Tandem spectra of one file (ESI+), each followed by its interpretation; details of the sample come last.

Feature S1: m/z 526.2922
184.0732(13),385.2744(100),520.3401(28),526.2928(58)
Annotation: Composition C27H45NO7P+; not identified further. Retention time: 1.3 min.
Assigned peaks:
- m/z 184.0732 C5H15NO4P+
- m/z 385.2744 C25H37O3+
- m/z 526.2928 precursor

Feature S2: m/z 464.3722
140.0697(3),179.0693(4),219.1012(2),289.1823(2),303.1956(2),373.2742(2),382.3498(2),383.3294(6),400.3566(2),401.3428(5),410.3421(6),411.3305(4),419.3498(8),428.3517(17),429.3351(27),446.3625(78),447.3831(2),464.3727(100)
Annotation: Formula only (level 4): ion C28H50NO4+; adduct uncertain. Retention time: 4.3 min.
Assigned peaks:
- m/z 140.0697 C7H10NO2+
- m/z 179.0693 C10H11O3+
- m/z 383.3294 C27H43O+
- m/z 401.3428 C27H45O2+
- m/z 410.3421 C28H44NO+
- m/z 419.3498 C27H47O3+
- m/z 428.3517 C28H46NO2+
- m/z 429.3351 C28H45O3+
- m/z 446.3625 C28H48NO3+
- m/z 464.3727 precursor

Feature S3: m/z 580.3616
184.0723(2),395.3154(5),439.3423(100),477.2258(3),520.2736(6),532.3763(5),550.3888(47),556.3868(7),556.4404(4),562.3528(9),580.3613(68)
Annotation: Composition C28H55NO9P+; not identified further. Retention time: 2.6 min.
Assigned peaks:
- m/z 395.3154 C24H43O4+
- m/z 439.3423 C26H47O5+
- m/z 562.3528 C28H53NO8P+
- m/z 580.3613 precursor

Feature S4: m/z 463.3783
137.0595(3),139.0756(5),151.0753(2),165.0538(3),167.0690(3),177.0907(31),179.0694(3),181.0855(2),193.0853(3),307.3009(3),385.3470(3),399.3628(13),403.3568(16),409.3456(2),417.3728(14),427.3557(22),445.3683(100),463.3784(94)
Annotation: Composition C29H51O4+; not identified further. Retention time: 3.4 min.
Assigned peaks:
- m/z 139.0756 C8H11O2+
- m/z 177.0907 C11H13O2+
- m/z 399.3628 C28H47O+
- m/z 403.3568 C27H47O2+
- m/z 417.3728 C28H49O2+
- m/z 427.3557 C29H47O2+
- m/z 445.3683 C29H49O3+
- m/z 463.3784 precursor

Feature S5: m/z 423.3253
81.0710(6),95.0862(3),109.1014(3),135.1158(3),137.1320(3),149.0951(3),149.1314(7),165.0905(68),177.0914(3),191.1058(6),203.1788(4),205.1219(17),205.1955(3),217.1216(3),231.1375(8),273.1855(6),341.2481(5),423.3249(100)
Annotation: Composition C29H43O2+; not identified further. Retention time: 4.0 min.
Assigned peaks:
- m/z 81.0710 C6H9+
- m/z 95.0862 C7H11+
- m/z 109.1014 C8H13+
- m/z 135.1158 C10H15+
- m/z 137.1320 C10H17+
- m/z 149.0951 C10H13O+
- m/z 149.1314 C11H17+
- m/z 165.0905 C10H13O2+
- m/z 177.0914 C11H13O2+
- m/z 191.1058 C12H15O2+
- m/z 203.1788 C15H23+
- m/z 205.1219 C13H17O2+
- m/z 205.1955 C15H25+
- m/z 217.1216 C14H17O2+
- m/z 231.1375 C15H19O2+
- m/z 273.1855 C18H25O2+
- m/z 341.2481 C23H33O2+
- m/z 423.3249 precursor

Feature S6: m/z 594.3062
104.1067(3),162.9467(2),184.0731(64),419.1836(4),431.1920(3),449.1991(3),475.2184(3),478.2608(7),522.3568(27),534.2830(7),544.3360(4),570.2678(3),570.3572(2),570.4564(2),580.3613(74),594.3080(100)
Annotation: Not annotated. Retention time: 1.6 min.

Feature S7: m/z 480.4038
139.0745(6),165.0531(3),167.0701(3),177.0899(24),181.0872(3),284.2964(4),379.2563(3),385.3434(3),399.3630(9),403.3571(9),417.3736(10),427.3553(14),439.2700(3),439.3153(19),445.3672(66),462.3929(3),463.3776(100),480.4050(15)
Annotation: Composition C29H54NO4+; not identified further. Retention time: 3.5 min.
Assigned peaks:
- m/z 139.0745 C8H11O2+
- m/z 177.0899 C11H13O2+
- m/z 399.3630 C28H47O+
- m/z 403.3571 C27H47O2+
- m/z 417.3736 C28H49O2+
- m/z 427.3553 C29H47O2+
- m/z 445.3672 C29H49O3+
- m/z 463.3776 C29H51O4+
- m/z 480.4050 precursor

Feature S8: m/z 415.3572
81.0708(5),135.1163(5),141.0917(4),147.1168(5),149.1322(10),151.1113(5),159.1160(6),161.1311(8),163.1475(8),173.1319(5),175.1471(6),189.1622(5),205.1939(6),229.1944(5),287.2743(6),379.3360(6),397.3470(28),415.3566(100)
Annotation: Composition C28H47O2+; not identified further. Retention time: 4.3 min.
Assigned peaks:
- m/z 81.0708 C6H9+
- m/z 135.1163 C10H15+
- m/z 141.0917 C8H13O2+
- m/z 147.1168 C11H15+
- m/z 149.1322 C11H17+
- m/z 151.1113 C10H15O+
- m/z 159.1160 C12H15+
- m/z 163.1475 C12H19+
- m/z 173.1319 C13H17+
- m/z 175.1471 C13H19+
- m/z 205.1939 C15H25+
- m/z 229.1944 C17H25+
- m/z 287.2743 C21H35+
- m/z 379.3360 C28H43+
- m/z 397.3470 C28H45O+
- m/z 415.3566 precursor

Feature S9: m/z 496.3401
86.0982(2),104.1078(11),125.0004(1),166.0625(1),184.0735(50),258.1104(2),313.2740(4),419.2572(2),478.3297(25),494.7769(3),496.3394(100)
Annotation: [M+H]+ of LPC 16:0, C24H50NO7P (rule-based lipid annotation). Retention time: 1.7 min.
Assigned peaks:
- m/z 104.1078 C5H14NO+
- m/z 184.0735 C5H15NO4P+
- m/z 313.2740 C19H37O3+
- m/z 478.3297 C24H49NO6P+
- m/z 496.3394 precursor

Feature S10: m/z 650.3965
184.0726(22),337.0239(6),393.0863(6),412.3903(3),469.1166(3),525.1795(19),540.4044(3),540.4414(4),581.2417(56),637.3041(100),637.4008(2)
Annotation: Unknown. Retention time: 2.7 min.

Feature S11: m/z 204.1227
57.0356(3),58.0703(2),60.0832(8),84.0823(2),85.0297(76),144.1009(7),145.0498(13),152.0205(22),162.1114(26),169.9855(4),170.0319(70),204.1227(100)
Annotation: Composition C9H18NO4+; not identified further. Class: Fatty Acyls. Retention time: 0.4 min.
Assigned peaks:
- m/z 85.0297 C4H5O2+
- m/z 144.1009 C7H14NO2+
- m/z 145.0498 C6H9O4+
- m/z 162.1114 C7H16NO3+
- m/z 204.1227 precursor

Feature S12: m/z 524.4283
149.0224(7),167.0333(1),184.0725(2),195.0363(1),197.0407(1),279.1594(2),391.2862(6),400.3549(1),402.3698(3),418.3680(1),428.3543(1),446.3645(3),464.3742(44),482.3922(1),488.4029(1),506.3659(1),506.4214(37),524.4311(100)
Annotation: Tentative composition C31H58NO5+. Retention time: 3.8 min.
Assigned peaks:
- m/z 149.0224 C8H5O3+
- m/z 279.1594 C16H23O4+
- m/z 446.3645 C28H48NO3+
- m/z 464.3742 C28H50NO4+
- m/z 506.4214 C31H56NO4+
- m/z 524.4311 precursor

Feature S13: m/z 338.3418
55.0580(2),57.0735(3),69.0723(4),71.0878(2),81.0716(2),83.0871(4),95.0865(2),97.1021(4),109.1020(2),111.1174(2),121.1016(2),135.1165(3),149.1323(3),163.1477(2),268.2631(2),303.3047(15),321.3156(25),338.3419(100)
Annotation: Composition C22H44NO+; not identified further. Retention time: 4.5 min.
Assigned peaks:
- m/z 95.0865 C7H11+
- m/z 97.1021 C7H13+
- m/z 109.1020 C8H13+
- m/z 111.1174 C8H15+
- m/z 121.1016 C9H13+
- m/z 135.1165 C10H15+
- m/z 149.1323 C11H17+
- m/z 163.1477 C12H19+
- m/z 268.2631 C17H34NO+
- m/z 303.3047 C22H39+
- m/z 321.3156 C22H41O+
- m/z 338.3419 precursor

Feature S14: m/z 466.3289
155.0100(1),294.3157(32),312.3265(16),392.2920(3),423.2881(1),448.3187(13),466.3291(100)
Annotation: Composition C23H49NO6P+; not identified further. Retention time: 2.9 min.
Assigned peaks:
- m/z 294.3157 C20H40N+
- m/z 312.3265 C20H42NO+
- m/z 392.2920 C20H43NO4P+
- m/z 423.2881 C21H44O6P+
- m/z 448.3187 C23H47NO5P+
- m/z 466.3291 precursor

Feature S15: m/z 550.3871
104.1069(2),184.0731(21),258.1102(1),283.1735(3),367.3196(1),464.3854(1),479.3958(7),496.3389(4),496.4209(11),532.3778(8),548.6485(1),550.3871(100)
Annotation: Level 3: LPC 20:1 | C28H56NO7P | [M+H]+. Retention time: 2.6 min.
Assigned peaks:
- m/z 104.1069 C5H14NO+
- m/z 184.0731 C5H15NO4P+
- m/z 496.3389 C24H51NO7P+
- m/z 532.3778 C28H55NO6P+
- m/z 550.3871 precursor

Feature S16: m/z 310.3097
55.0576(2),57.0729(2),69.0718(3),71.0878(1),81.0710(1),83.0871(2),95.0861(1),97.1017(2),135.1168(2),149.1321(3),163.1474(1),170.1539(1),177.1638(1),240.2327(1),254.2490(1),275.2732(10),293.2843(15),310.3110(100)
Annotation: Composition C20H40NO+; not identified further. Retention time: 3.6 min.
Assigned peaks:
- m/z 81.0710 C6H9+
- m/z 95.0861 C7H11+
- m/z 97.1017 C7H13+
- m/z 135.1168 C10H15+
- m/z 149.1321 C11H17+
- m/z 163.1474 C12H19+
- m/z 170.1539 C10H20NO+
- m/z 240.2327 C15H30NO+
- m/z 254.2490 C16H32NO+
- m/z 275.2732 C20H35+
- m/z 293.2843 C20H37O+
- m/z 310.3110 precursor

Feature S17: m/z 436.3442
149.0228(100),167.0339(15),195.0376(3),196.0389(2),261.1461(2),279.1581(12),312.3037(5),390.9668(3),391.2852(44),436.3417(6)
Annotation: Ion C26H46NO4+, likely [M+NH4]+ of C26H42O4; structure open. Retention time: 4.1 min.
Assigned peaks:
- m/z 149.0228 C8H5O3+
- m/z 167.0339 C8H7O4+
- m/z 279.1581 C16H23O4+
- m/z 391.2852 C24H39O4+
- m/z 436.3417 precursor

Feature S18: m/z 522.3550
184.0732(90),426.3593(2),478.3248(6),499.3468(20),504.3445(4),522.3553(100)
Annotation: Composition C26H53NO7P+; not identified further. Retention time: 1.6 min.
Assigned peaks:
- m/z 184.0732 C5H15NO4P+
- m/z 522.3553 precursor

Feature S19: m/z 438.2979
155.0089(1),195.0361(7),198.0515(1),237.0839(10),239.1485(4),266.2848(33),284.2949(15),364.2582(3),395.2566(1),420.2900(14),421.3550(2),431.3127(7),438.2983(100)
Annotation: Tentative: LPE O-16:1 (C21H44NO6P, [M+H]+). Retention time: 2.0 min.
Assigned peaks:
- m/z 198.0515 C5H13NO5P+
- m/z 266.2848 C18H36N+
- m/z 284.2949 C18H38NO+
- m/z 420.2900 C21H43NO5P+
- m/z 438.2983 precursor

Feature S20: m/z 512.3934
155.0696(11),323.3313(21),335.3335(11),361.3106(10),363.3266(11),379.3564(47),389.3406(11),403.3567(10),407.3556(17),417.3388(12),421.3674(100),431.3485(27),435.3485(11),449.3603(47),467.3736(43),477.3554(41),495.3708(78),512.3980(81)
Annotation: Composition C29H54NO6+; not identified further. Retention time: 3.8 min.
Assigned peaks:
- m/z 155.0696 C8H11O3+
- m/z 323.3313 C22H43O+
- m/z 335.3335 C23H43O+
- m/z 361.3106 C24H41O2+
- m/z 363.3266 C24H43O2+
- m/z 379.3564 C25H47O2+
- m/z 389.3406 C26H45O2+
- m/z 403.3567 C27H47O2+
- m/z 417.3388 C27H45O3+
- m/z 421.3674 C27H49O3+
- m/z 435.3485 C27H47O4+
- m/z 449.3603 C28H49O4+
- m/z 467.3736 C28H51O5+
- m/z 477.3554 C29H49O5+
- m/z 495.3708 C29H51O6+
- m/z 512.3980 precursor

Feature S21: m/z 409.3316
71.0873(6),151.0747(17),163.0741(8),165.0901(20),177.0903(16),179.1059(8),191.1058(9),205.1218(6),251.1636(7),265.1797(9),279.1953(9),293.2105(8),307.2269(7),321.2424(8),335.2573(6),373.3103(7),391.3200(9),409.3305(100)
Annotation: The ion is best explained as C25H45O4+. Retention time: 2.0 min.
Assigned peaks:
- m/z 151.0747 C9H11O2+
- m/z 165.0901 C10H13O2+
- m/z 177.0903 C11H13O2+
- m/z 179.1059 C11H15O2+
- m/z 191.1058 C12H15O2+
- m/z 205.1218 C13H17O2+
- m/z 251.1636 C15H23O3+
- m/z 265.1797 C16H25O3+
- m/z 279.1953 C17H27O3+
- m/z 293.2105 C18H29O3+
- m/z 307.2269 C19H31O3+
- m/z 321.2424 C20H33O3+
- m/z 335.2573 C21H35O3+
- m/z 373.3103 C25H41O2+
- m/z 391.3200 C25H43O3+
- m/z 409.3305 precursor

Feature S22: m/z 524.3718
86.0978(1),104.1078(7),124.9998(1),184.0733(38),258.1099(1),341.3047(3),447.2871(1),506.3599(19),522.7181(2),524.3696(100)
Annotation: Level 3: LPC 18:0 | C26H54NO7P | [M+H]+. The spectrum gives chain length, not branching or attachment site. Retention time: 2.5 min.
Assigned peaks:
- m/z 104.1078 C5H14NO+
- m/z 184.0733 C5H15NO4P+
- m/z 341.3047 C21H41O3+
- m/z 506.3599 C26H53NO6P+
- m/z 524.3696 precursor

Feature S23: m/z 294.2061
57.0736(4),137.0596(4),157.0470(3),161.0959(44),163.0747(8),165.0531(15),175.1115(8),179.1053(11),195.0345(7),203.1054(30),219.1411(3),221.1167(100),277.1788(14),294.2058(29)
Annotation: Composition C17H28NO3+; not identified further. Retention time: 1.0 min.
Assigned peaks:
- m/z 161.0959 C11H13O+
- m/z 163.0747 C10H11O2+
- m/z 175.1115 C12H15O+
- m/z 221.1167 C13H17O3+
- m/z 277.1788 C17H25O3+
- m/z 294.2058 precursor

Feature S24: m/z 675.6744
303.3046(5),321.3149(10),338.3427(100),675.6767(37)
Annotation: Composition C44H87N2O2+; not identified further. Retention time: 4.5 min.
Assigned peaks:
- m/z 303.3046 C22H39+
- m/z 321.3149 C22H41O+
- m/z 338.3427 C22H44NO+
- m/z 675.6767 precursor

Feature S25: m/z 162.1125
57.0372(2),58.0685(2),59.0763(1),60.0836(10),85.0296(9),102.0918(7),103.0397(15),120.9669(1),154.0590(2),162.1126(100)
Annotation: Composition C7H16NO3+; not identified further. Possibly formed in the source. Retention time: 0.4 min.
Assigned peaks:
- m/z 85.0296 C4H5O2+
- m/z 102.0918 C5H12NO+
- m/z 103.0397 C4H7O3+
- m/z 162.1126 precursor

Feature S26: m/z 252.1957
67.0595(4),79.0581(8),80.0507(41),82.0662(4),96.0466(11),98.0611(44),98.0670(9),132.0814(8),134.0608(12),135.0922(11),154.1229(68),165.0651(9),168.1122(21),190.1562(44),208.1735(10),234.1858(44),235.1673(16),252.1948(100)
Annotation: Composition C15H26NO2+; not identified further. Retention time: 0.6 min.
Assigned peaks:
- m/z 80.0507 C5H6N+
- m/z 82.0662 C5H8N+
- m/z 98.0611 C5H8NO+
- m/z 132.0814 C9H10N+
- m/z 134.0608 C8H8NO+
- m/z 154.1229 C9H16NO+
- m/z 234.1858 C15H24NO+
- m/z 252.1948 precursor

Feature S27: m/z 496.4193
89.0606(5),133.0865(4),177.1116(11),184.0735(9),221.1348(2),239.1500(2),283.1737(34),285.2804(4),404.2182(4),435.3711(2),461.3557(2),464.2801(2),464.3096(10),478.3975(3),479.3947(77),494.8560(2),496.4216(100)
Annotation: Ion C26H58NO7+, likely [M+NH4]+ of C26H54O7; structure open. Retention time: 2.6 min.
Assigned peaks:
- m/z 283.1737 C12H27O7+
- m/z 479.3947 C26H55O7+
- m/z 496.4216 precursor
Candidates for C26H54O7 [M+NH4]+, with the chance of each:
- 3,6,9,12,15,18-Hexaoxadotriacontan-1-ol, CCCCCCCCCCCCCCOCCOCCOCCOCCOCCOCCO, p=30%
- CCCCCCCCCCCCC(C)OCCOCCOCCOCCOCCOCCO (in silico), p=7%
- something else, p=63%

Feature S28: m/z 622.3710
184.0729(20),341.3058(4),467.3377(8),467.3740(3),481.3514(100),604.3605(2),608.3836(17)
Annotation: Composition C30H57NO10P+; not identified further. Retention time: 2.8 min.
Assigned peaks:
- m/z 184.0729 C5H15NO4P+
- m/z 467.3377 C27H47O6+
- m/z 481.3514 C28H49O6+

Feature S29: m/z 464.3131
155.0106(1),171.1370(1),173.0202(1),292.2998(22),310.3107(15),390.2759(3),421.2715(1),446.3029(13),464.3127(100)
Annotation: [M+H]+ of LPE O-18:2, C23H46NO6P. Retention time: 2.2 min.
Assigned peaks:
- m/z 292.2998 C20H38N+
- m/z 310.3107 C20H40NO+
- m/z 390.2759 C20H41NO4P+
- m/z 446.3029 C23H45NO5P+
- m/z 464.3127 precursor

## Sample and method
Sample origin: Rattus norvegicus
Preparation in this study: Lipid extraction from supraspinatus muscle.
Run details: health: rotator cuff tear; time: 60 days after surgery; setting: left shoulder; material: supraspinatus muscle
Data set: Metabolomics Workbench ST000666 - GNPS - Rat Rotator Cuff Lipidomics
